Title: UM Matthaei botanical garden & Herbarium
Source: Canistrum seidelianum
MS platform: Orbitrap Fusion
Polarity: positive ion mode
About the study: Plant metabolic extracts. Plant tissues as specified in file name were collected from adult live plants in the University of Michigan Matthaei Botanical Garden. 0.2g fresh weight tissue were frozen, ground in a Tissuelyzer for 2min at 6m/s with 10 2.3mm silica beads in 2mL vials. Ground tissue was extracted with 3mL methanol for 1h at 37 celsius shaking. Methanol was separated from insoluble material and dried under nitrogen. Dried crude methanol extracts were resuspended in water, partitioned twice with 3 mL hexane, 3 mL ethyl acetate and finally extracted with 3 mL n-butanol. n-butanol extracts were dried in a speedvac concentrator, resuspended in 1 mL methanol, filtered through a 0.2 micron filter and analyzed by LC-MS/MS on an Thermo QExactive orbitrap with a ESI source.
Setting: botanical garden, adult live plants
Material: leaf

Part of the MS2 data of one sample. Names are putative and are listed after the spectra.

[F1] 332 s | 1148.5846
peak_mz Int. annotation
85.0290 0.36 C4H5O2+
95.0861 0.10 C7H11+
97.0289 0.16 C5H5O2+
99.0443 0.06 C5H7O2+
103.0394 0.34 C4H7O3+
109.0288 0.06 C6H5O2+
127.0391 0.79 C6H7O3+
145.0496 0.70 C6H9O4+
163.0601 0.59 C6H11O5+
187.0600 0.06 C8H11O5+
187.1479 0.06 C14H19+
201.1641 0.05 C15H21+
205.0705 0.10 C8H13O6+
229.1952 0.06 C17H25+
271.0810 0.20 C12H15O7+
289.0918 0.33 C12H17O8+
307.1020 0.65 C12H19O9+
339.2313 0.06 C23H31O2+
407.3313 0.07 C29H43O+
417.3135 0.08 C30H41O+
435.3257 1.00 C30H43O2+
453.3361 0.41 C30H45O3+
[F2] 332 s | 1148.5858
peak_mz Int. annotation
85.0292 0.27 C4H5O2+
97.0288 0.10 C5H5O2+
103.0395 0.23 C4H7O3+
121.1014 0.06 C9H13+
127.0390 0.52 C6H7O3+
145.0495 0.55 C6H9O4+
163.0598 0.43 C6H11O5+
187.0596 0.06 C8H11O5+
205.0711 0.07 C8H13O6+
221.1534 0.08 C14H21O2+
229.1951 0.07 C17H25+
271.0812 0.14 C12H15O7+
289.0906 0.20 C12H17O8+
307.1016 0.61 C12H19O9+
336.1996 0.10
336.2654 0.07
417.3146 0.08 C30H41O+
435.3256 1.00 C30H43O2+
453.3371 0.36 C30H45O3+
585.3769 0.06
745.7958 0.10
897.2787 0.06
[F3] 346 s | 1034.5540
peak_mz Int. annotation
85.0290 0.70 C4H5O2+
91.0396 0.05 C3H7O3+
95.0859 0.07 C7H11+
97.0289 0.17 C5H5O2+
109.0286 0.07 C6H5O2+
127.0391 0.32 C6H7O3+
145.0495 1.00 C6H9O4+
159.1172 0.04 C12H15+
161.1323 0.07 C12H17+
163.0601 0.40 C6H11O5+
187.1495 0.05
201.1637 0.10 C15H21+
215.1799 0.04 C16H23+
221.1543 0.06 C14H21O2+
247.1696 0.06 C16H23O2+
325.1124 0.17 C12H21O10+
336.3333 0.09
417.3134 0.06 C30H41O+
435.3254 0.55 C30H43O2+
453.3370 0.31 C30H45O3+
745.9097 0.06
[F4] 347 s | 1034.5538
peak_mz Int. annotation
77.8806 0.07
85.0289 0.69 C4H5O2+
91.8599 0.06
97.0289 0.18 C5H5O2+
103.0742 0.06
127.0390 0.42 C6H7O3+
145.0494 1.00 C6H9O4+
163.0602 0.46 C6H11O5+
201.1639 0.08 C15H21+
325.1123 0.16 C12H21O10+
336.2817 0.13 C25H36+•
336.3307 0.12
336.3686 0.13
343.1418 0.07
417.3159 0.08 C30H41O+
432.7377 0.07
435.3257 0.67 C30H43O2+
453.3381 0.31 C30H45O3+
581.5027 0.07
638.8408 0.08
704.2485 0.07
731.8707 0.08
[F5] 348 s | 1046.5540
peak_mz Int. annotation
85.0291 0.22 C4H5O2+
95.0861 0.08 C7H11+
97.0288 0.20 C5H5O2+
109.1016 0.05 C8H13+
115.0393 0.24 C5H7O3+
127.0392 0.12 C6H7O3+
145.0497 0.21 C6H9O4+
157.0490 0.06 C7H9O4+
159.1170 0.07 C12H15+
161.1322 0.05 C12H17+
175.0603 0.38 C7H11O5+
187.1476 0.06 C14H19+
199.1473 0.05
201.1643 0.10 C15H21+
213.1637 0.06 C16H21+
215.1789 0.07 C16H23+
229.1946 0.07 C17H25+
247.1697 0.06 C16H23O2+
253.1942 0.05 C19H25+
407.3306 0.06 C29H43O+
435.3256 1.00 C30H43O2+
453.3355 0.31 C30H45O3+
[F6] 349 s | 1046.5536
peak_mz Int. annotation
85.0289 0.19 C4H5O2+
95.0861 0.10 C7H11+
97.0288 0.20 C5H5O2+
109.1013 0.05 C8H13+
115.0392 0.18 C5H7O3+
127.0388 0.11 C6H7O3+
145.0495 0.17 C6H9O4+
157.0494 0.07 C7H9O4+
159.1166 0.04 C12H15+
161.1320 0.05 C12H17+
173.1324 0.05 C13H17+
175.0600 0.34 C7H11O5+
187.1485 0.06 C14H19+
201.1638 0.08 C15H21+
213.1637 0.06 C16H21+
215.1796 0.05 C16H23+
229.1947 0.10 C17H25+
339.2320 0.04 C23H31O2+
407.3311 0.07 C29H43O+
417.3146 0.09 C30H41O+
435.3256 1.00 C30H43O2+
453.3365 0.33 C30H45O3+
[F7] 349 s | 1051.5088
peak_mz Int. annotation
347.0526 0.01 C18H12NaO6+
347.0949 0.27 C12H20NaO10+
667.3788 0.05
727.4020 0.12 C39H60NaO11+
991.4841 0.03 C49H76NaO19+
1051.5077 1.00 C51H80NaO21+ precursor
[F8] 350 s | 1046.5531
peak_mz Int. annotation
85.0288 0.24 C4H5O2+
95.0861 0.06 C7H11+
97.0287 0.16 C5H5O2+
109.1014 0.06 C8H13+
115.0391 0.16 C5H7O3+
127.0389 0.15 C6H7O3+
145.0499 0.15 C6H9O4+
145.1009 0.05 C11H13+
157.0499 0.15 C7H9O4+
159.1169 0.07 C12H15+
161.1320 0.07 C12H17+
175.0601 0.45 C7H11O5+
175.1478 0.05 C13H19+
201.1636 0.05 C15H21+
213.1636 0.07 C16H21+
221.1540 0.06 C14H21O2+
229.1954 0.07 C17H25+
339.2343 0.04
407.3322 0.06 C29H43O+
435.3260 1.00 C30H43O2+
453.3355 0.32 C30H45O3+
627.3810 0.05
[F9] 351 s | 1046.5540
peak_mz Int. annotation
77.0133 0.06
85.0289 0.34 C4H5O2+
97.0289 0.27 C5H5O2+
115.0390 0.18 C5H7O3+
127.0391 0.14 C6H7O3+
145.0496 0.16 C6H9O4+
157.0493 0.88 C7H9O4+
175.0599 0.95 C7H11O5+
227.7786 0.07
336.3619 0.21 C23H46N+
435.3259 1.00 C30H43O2+
453.3378 0.23 C30H45O3+
458.3855 0.07 C26H52NO5+
603.2389 0.09
608.1232 0.07
663.9452 0.06
807.0422 0.07
861.7167 0.08
892.5168 0.07
[F10] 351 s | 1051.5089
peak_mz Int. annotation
75.9401 0.01
82.8781 0.02
216.0525 0.02
263.7922 0.02
336.3527 0.05
347.0949 0.20 C12H20NaO10+
472.8873 0.02
660.8766 0.02
667.3857 0.05
727.4037 0.19 C39H60NaO11+
745.9370 0.03
986.5031 0.02
991.4893 0.03 C49H76NaO19+
1051.5079 1.00 C51H80NaO21+ precursor
[F11] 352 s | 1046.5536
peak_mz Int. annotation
85.0289 0.29 C4H5O2+
95.0860 0.07 C7H11+
97.0288 0.29 C5H5O2+
109.1014 0.04 C8H13+
115.0392 0.20 C5H7O3+
127.0390 0.14 C6H7O3+
145.0495 0.16 C6H9O4+
157.0495 0.91 C7H9O4+
175.0600 1.00 C7H11O5+
201.1636 0.04 C15H21+
213.1635 0.04 C16H21+
215.1795 0.07 C16H23+
229.1949 0.08 C17H25+
253.1945 0.04 C19H25+
281.2259 0.04 C21H29+
407.3323 0.07 C29H43O+
417.3159 0.06 C30H41O+
435.3255 0.95 C30H43O2+
453.3362 0.22 C30H45O3+
627.3892 0.05 C37H55O8+
[F12] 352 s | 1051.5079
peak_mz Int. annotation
347.0945 0.21 C12H20NaO10+
667.3811 0.05 C37H56NaO9+
727.4023 0.15 C39H60NaO11+
991.4827 0.02
1051.5073 1.00 C51H80NaO21+ precursor
[F13] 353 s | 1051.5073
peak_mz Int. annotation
347.0946 0.23 C12H20NaO10+
347.1353 0.01 C15H23O9+
667.3790 0.05 C37H56NaO9+
727.4013 0.14 C39H60NaO11+
991.4836 0.03 C49H76NaO19+
1051.5076 1.00 C51H80NaO21+ precursor
[F14] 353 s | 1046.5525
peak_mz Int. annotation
85.0289 0.32 C4H5O2+
95.0864 0.08 C7H11+
97.0289 0.27 C5H5O2+
115.0390 0.22 C5H7O3+
127.0387 0.15 C6H7O3+
135.1171 0.04 C10H15+
145.0494 0.15 C6H9O4+
157.0495 0.50 C7H9O4+
163.0606 0.04 C6H11O5+
175.0601 0.75 C7H11O5+
187.1482 0.04 C14H19+
201.1644 0.05 C15H21+
213.1651 0.07 C16H21+
215.1804 0.08 C16H23+
221.1539 0.05 C14H21O2+
229.1953 0.08 C17H25+
281.2280 0.06 C21H29+
295.2440 0.04
339.2346 0.08
417.3174 0.06 C30H41O+
435.3251 1.00 C30H43O2+
453.3356 0.20 C30H45O3+
[F15] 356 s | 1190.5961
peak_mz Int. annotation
85.0290 0.35 C4H5O2+
95.0862 0.07 C7H11+
97.0288 0.26 C5H5O2+
99.0444 0.10 C5H7O2+
103.0393 0.54 C4H7O3+
109.0291 0.09 C6H5O2+
115.0392 0.10 C5H7O3+
127.0391 1.00 C6H7O3+
145.0495 0.97 C6H9O4+
163.0600 0.82 C6H11O5+
175.0599 0.22 C7H11O5+
187.0604 0.14 C8H11O5+
205.0704 0.12 C8H13O6+
213.1633 0.08 C16H21+
271.0817 0.34 C12H15O7+
289.0907 0.23 C12H17O8+
307.1031 0.42 C12H19O9+
336.4000 0.06
435.3255 0.66 C30H43O2+
453.3366 0.21 C30H45O3+
745.9801 0.07
994.6675 0.07
[F16] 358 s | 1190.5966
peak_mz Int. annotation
85.0290 0.64 C4H5O2+
95.0862 0.07 C7H11+
97.0288 0.38 C5H5O2+
99.0444 0.11 C5H7O2+
103.0393 0.45 C4H7O3+
109.0286 0.13 C6H5O2+
115.0393 0.18 C5H7O3+
127.0391 1.00 C6H7O3+
145.0496 0.97 C6H9O4+
157.0494 0.59 C7H9O4+
163.0601 0.82 C6H11O5+
175.0599 0.58 C7H11O5+
187.0600 0.12 C8H11O5+
205.0710 0.09 C8H13O6+
271.0804 0.32 C12H15O7+
289.0910 0.29 C12H17O8+
307.1026 0.44 C12H19O9+
435.3251 0.54 C30H43O2+
439.4612 0.05
453.3354 0.11 C30H45O3+
534.3581 0.05
745.8434 0.07
[F17] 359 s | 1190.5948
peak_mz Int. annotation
85.0290 0.37 C4H5O2+
97.0288 0.28 C5H5O2+
99.0445 0.07 C5H7O2+
103.0393 0.45 C4H7O3+
109.0284 0.10 C6H5O2+
115.0388 0.11 C5H7O3+
127.0390 1.00 C6H7O3+
145.0495 0.79 C6H9O4+
157.0494 0.26 C7H9O4+
163.0600 0.72 C6H11O5+
175.0600 0.40 C7H11O5+
187.0594 0.13 C8H11O5+
205.0709 0.08 C8H13O6+
229.1948 0.06 C17H25+
253.0704 0.05 C12H13O6+
271.0813 0.35 C12H15O7+
289.0916 0.23 C12H17O8+
307.1016 0.40 C12H19O9+
336.3360 0.06
407.3312 0.06 C29H43O+
435.3259 0.62 C30H43O2+
453.3358 0.11 C30H45O3+
[F18] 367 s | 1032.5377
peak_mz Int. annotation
85.0289 0.69 C4H5O2+
91.0395 0.04 C3H7O3+
97.0288 0.19 C5H5O2+
109.0285 0.05 C6H5O2+
127.0390 0.37 C6H7O3+
145.0494 1.00 C6H9O4+
163.0600 0.32 C6H11O5+
231.1750 0.07 C16H23O+
325.1116 0.19 C12H21O10+
405.3144 0.10 C29H41O+
415.3003 0.07 C30H39O+
433.3090 0.33 C30H41O2+
451.3210 0.47 C30H43O3+
544.2526 0.04
585.7791 0.04
[F19] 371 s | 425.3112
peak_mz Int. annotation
57.0343 0.10 C3H5O+
59.0499 1.00 C3H7O+
117.0913 0.35 C6H13O2+
175.1330 0.12 C9H19O3+
336.3846 0.07
[F20] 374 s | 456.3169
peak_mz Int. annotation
59.0499 0.50 C3H7O+
103.0758 0.09 C5H11O2+
117.0913 0.13 C6H13O2+
131.0704 1.00 C6H11O3+
189.1122 0.06 C9H17O4+
336.3381 0.06
336.3806 0.05
[F21] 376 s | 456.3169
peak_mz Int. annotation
59.0499 0.46 C3H7O+
103.0759 0.14 C5H11O2+
117.0913 0.06 C6H13O2+
131.0704 1.00 C6H11O3+
[F22] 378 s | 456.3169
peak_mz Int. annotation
59.0499 0.42 C3H7O+
103.0758 0.13 C5H11O2+
117.0915 0.08 C6H13O2+
131.0704 1.00 C6H11O3+
189.1127 0.06 C9H17O4+
[F23] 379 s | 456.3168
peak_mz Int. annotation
59.0499 0.44 C3H7O+
103.0696 0.04
103.0754 0.14 C5H11O2+
117.0914 0.07 C6H13O2+
131.0703 1.00 C6H11O3+
189.1122 0.07 C9H17O4+
[F24] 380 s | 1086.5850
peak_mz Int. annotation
79.0547 0.07 C6H7+
82.8725 0.07
87.8819 0.06
95.0498 0.32 C6H7O+
97.0653 0.72 C6H9O+
113.0600 1.00 C6H9O2+
145.0863 0.27 C7H13O3+
177.0922 0.06
225.1118 0.35 C12H17O4+
229.1577 0.10 C16H21O+
275.1132 0.10 C12H19O7+
327.1958 0.10 C21H27O3+
335.9836 0.06 C9H6NO13+
345.2060 0.08 C21H29O4+
444.3848 0.07 C29H50NO2+
532.4657 0.06
745.8393 0.10
930.0734 0.07
1003.4817 0.07
1009.8054 0.09
[F25] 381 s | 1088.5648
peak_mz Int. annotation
85.0289 0.28 C4H5O2+
95.0860 0.11 C7H11+
97.0288 0.77 C5H5O2+
113.0599 0.07 C6H9O2+
127.0390 0.08 C6H7O3+
135.1170 0.06 C10H15+
139.0390 0.62 C7H7O3+
145.0494 0.15 C6H9O4+
157.0497 0.32 C7H9O4+
173.1319 0.05 C13H17+
177.1643 0.05 C13H21+
199.0600 0.12 C9H11O5+
215.1790 0.09 C16H23+
217.0705 1.00 C9H13O6+
229.1947 0.10 C17H25+
336.3110 0.08
389.3214 0.05 C29H41+
407.3287 0.08
417.3150 0.07 C30H41O+
435.3253 0.93 C30H43O2+
453.3371 0.13 C30H45O3+
745.8475 0.05

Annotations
F1 (1148.5846): Likely formula C55H86O24 ([M+NH4]+, ion C55H90NO24+). Likely class: Prenol lipids.
F2 (1148.5858): Likely formula C55H86O24 ([M+NH4]+, ion C55H90NO24+).
F3 (1034.5540): Likely formula C50H80O21 ([M+NH4]+, ion C50H84NO21+).
F4 (1034.5538): Likely formula C50H80O21 ([M+NH4]+, ion C50H84NO21+).
F5 (1046.5540): Likely formula C51H80O21 ([M+NH4]+, ion C51H84NO21+).
F6 (1046.5536): Likely formula C51H80O21 ([M+NH4]+, ion C51H84NO21+).
F7 (1051.5088): Likely formula C51H80O21 ([M+Na]+, ion C51H80NaO21+).
F8 (1046.5531): Likely formula C51H80O21 ([M+NH4]+, ion C51H84NO21+).
F9 (1046.5540): Ion formula C51H84NO21+; adduct and structure open.
F10 (1051.5089): Likely formula C51H80O21 ([M+Na]+, ion C51H80NaO21+).
F11 (1046.5536): Likely formula C51H80O21 ([M+NH4]+, ion C51H84NO21+).
F12 (1051.5079): Likely formula C51H80O21 ([M+Na]+, ion C51H80NaO21+).
F13 (1051.5073): Likely formula C51H80O21 ([M+Na]+, ion C51H80NaO21+). Likely class: Prenol lipids.
F14 (1046.5525): Likely formula C51H80O21 ([M+NH4]+, ion C51H84NO21+).
F15 (1190.5961): Likely formula C57H88O25 ([M+NH4]+, ion C57H92NO25+).
F16 (1190.5966): Likely formula C57H88O25 ([M+NH4]+, ion C57H92NO25+).
F17 (1190.5948): Likely formula C57H88O25 ([M+NH4]+, ion C57H92NO25+).
F18 (1032.5377): Likely formula C50H78O21 ([M+NH4]+, ion C50H82NO21+).
F19 (425.3112): PPG (7), C21H44O8, [M+H]+, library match (level 2). SMILES CC(O)COC(C)COC(C)COC(C)COC(C)COC(C)COC(C)CO
F20 (456.3169): Likely formula C21H42O9 ([M+NH4]+, ion C21H46NO9+).
Chance of each structure for C21H42O9 [M+NH4]+: CC(O)COC(C)COC(C)COC(C)COC(C)COC(C)COC(C)C(=O)O (in silico) (0.15) | CC(O)COC(C)COC(C)COC(C)COC(C)COC(C)COCCC(=O)O (0.05) | other (0.80)
F21 (456.3169): Likely formula C21H42O9 ([M+NH4]+, ion C21H46NO9+). Likely class: Organooxygen compounds.
Chance of each structure for C21H42O9 [M+NH4]+: CC(O)COC(C)COC(C)COC(C)COC(C)COC(C)COC(C)C(=O)O (in silico) (0.15) | CC(O)COC(C)COC(C)COC(C)COC(C)COC(C)COCCC(=O)O (0.05) | other (0.80)
F22 (456.3169): Likely formula C21H42O9 ([M+NH4]+, ion C21H46NO9+).
Chance of each structure for C21H42O9 [M+NH4]+: CC(O)COC(C)COC(C)COC(C)COC(C)COC(C)COC(C)C(=O)O (in silico) (0.15) | CC(O)COC(C)COC(C)COC(C)COC(C)COC(C)COCCC(=O)O (0.05) | other (0.80)
F23 (456.3168): Likely formula C21H42O9 ([M+NH4]+, ion C21H46NO9+).
Chance of each structure for C21H42O9 [M+NH4]+: CC(O)COC(C)COC(C)COC(C)COC(C)COC(C)COC(C)C(=O)O (in silico) (0.15) | CC(O)COC(C)COC(C)COC(C)COC(C)COC(C)COCCC(=O)O (0.05) | other (0.80)
F24 (1086.5850): Likely formula C54H84O21 ([M+NH4]+, ion C54H88NO21+).
Chance of each structure for C54H84O21 [M+NH4]+: COC1CC(OC2CC3=CCC4C(=O)C(C)(c5ccoc5C)CCC4C3(C)CC2O)OC(C)C1OC1CC(O)C(OC2CC(OC)C(OC3CC(OC)C(OC4OC(CO)C(O)C(O)C4O)C(C)O3)C(C)O2)C(C)O1 (in silico) (0.06) | COC1CC(OC2C(C)OC(OC3CC4=CCC5C(=O)C(C)(c6ccoc6C)CCC5C4(C)CC3O)CC2OC)OC(C)C1OC1CC(O)C(OC2CC(OC)C(OC3OC(CO)C(O)C(O)C3O)C(C)O2)C(C)O1 (in silico) (0.04) | other (0.90)
F25 (1088.5648): Likely formula C53H82O22 ([M+NH4]+, ion C53H86NO22+).
